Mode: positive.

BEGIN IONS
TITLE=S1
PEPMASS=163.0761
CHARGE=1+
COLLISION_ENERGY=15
103.0541 5 C8H7+ (C2H4O2 lost)
107.0497 28 C7H7O+ (C3H4O lost)
108.0543 8
115.0546 34 C9H7+ (CH4O2 lost)
116.0642 5
117.0708 100 C9H9+ (CH2O2 lost)
118.0761 10
119.0291 6
139.0531 6
159.1166 17
END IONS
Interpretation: The ion is C10H11O2+. Possibly formed in the source. Estimated probability 0.97. tR 6.1 min.

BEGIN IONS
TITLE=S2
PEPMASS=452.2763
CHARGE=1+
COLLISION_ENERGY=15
124.0102 9
126.9713 10
199.0224 9
275.1616 100 C15H24NaO3+
276.1651 31
277.1454 8 C16H21O4+
277.1769 45 C15H26NaO3+
278.1813 9
279.1551 8 C14H24NaO4+
452.2784 7 C26H39NNaO4+ (precursor)
END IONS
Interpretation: The ion is C26H39NNaO4+. Class: Steroids and steroid derivatives. This ion alone may not settle the call. Estimated probability 0.92. tR 6.7 min.

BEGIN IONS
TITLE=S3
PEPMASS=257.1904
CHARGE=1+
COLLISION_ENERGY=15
105.0710 67 C8H9+
117.0709 58 C9H9+
119.0874 50
141.0699 63 C11H9+
143.0860 61 C11H11+
157.1014 47 C12H13+
159.1178 100 C12H15+ (C6H10O lost)
183.1181 50 C14H15+ (C4H10O lost)
199.1481 75 C15H19+ (C3H6O lost)
239.1815 47 C18H23+ (H2O lost)
END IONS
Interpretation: The ion is C18H25O+. Estimated probability 0.99. tR 5.8 min.

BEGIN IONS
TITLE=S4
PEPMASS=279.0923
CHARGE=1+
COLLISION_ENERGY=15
110.0640 8
128.0617 14
129.0684 9
169.0881 11
171.0347 10
173.0476 13
173.0524 9
201.0466 100 C12H10OP+ (C6H6 lost)
239.2520 8
279.0929 26 C18H16OP+ (precursor)
END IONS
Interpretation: [M+H]+ of C18H15OP: Triphenylphosphine oxide, O=P(c1ccccc1)(c1ccccc1)c1ccccc1. Class: Benzene and substituted derivatives. Estimated probability 0.95. tR 12.7 min.
Ranked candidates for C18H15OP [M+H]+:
Triphenylphosphine oxide, O=P(c1ccccc1)(c1ccccc1)c1ccccc1, p=95%
none of these, p=5%

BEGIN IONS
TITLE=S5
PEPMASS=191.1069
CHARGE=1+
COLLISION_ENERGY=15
105.0704 5 C8H9+ (C4H6O2 lost)
107.0496 4 C7H7O+ (C5H8O lost)
115.0549 40 C9H7+ (C3H8O2 lost)
116.0583 7
116.0639 5
117.0707 100 C9H9+ (C3H6O2 lost)
118.0752 12
118.0791 8
128.0629 5
145.1016 21 C11H13+ (CH2O2 lost)
END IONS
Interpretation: The ion is C12H15O2+. Estimated probability 1.00. tR 4.2 min.

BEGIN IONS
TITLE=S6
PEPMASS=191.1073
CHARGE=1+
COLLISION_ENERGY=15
105.0708 3
115.0550 34 C9H7+ (C3H8O2 lost)
116.0630 4
117.0707 100 C9H9+ (C3H6O2 lost)
118.0755 15
128.0628 3
129.0706 3
130.0784 5
145.1021 17 C11H13+ (CH2O2 lost)
END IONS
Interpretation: The ion is C12H15O2+. Estimated probability 1.00. tR 6.2 min.

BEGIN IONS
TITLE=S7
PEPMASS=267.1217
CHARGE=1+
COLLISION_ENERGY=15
121.0665 42
147.0432 46 C9H7O2+
149.0966 21 C10H13O+
151.0398 56 C8H7O3+
156.8912 27
163.0729 24
165.0556 100 C9H9O3+
185.0949 21 C13H13O+ (CH6O4 lost)
189.0899 56 C12H13O2+ (C2H6O3 lost)
203.1062 100 C13H15O2+ (CH2O2 + H2O lost)
END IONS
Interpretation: The ion is C14H19O5+. Estimated probability 0.91. tR 5.8 min.
Ranked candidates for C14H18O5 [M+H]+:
6-(2,5-dimethoxyphenyl)-6-oxohexanoic acid, COc1ccc(OC)c(C(=O)CCCCC(=O)O)c1, p=10%
6-(2,3-dimethoxyphenyl)-6-oxohexanoic acid, COc1cccc(C(=O)CCCCC(=O)O)c1OC, p=6%
6-(3,5-dimethoxyphenyl)-6-oxohexanoic acid, COc1cc(OC)cc(C(=O)CCCCC(=O)O)c1, p=6%
none of these, p=78%

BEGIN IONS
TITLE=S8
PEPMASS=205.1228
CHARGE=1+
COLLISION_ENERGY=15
103.0553 15 C8H7+
107.0503 91 C7H7O+ (C6H10O lost)
115.0545 40 C9H7+ (C4H10O2 lost)
117.0709 100 C9H9+ (C4H8O2 lost)
118.0724 15
119.0873 20
128.0623 9
131.0858 12 C10H11+ (C3H6O2 lost)
159.1166 14 C12H15+ (CH2O2 lost)
163.0761 25 C10H11O2+ (C3H6 lost)
END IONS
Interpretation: The ion is C13H17O2+. Class: Phenylpropanoic acids. Estimated probability 1.00. tR 6.1 min.

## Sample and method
Instrument: Waters SYNAPT G2-S
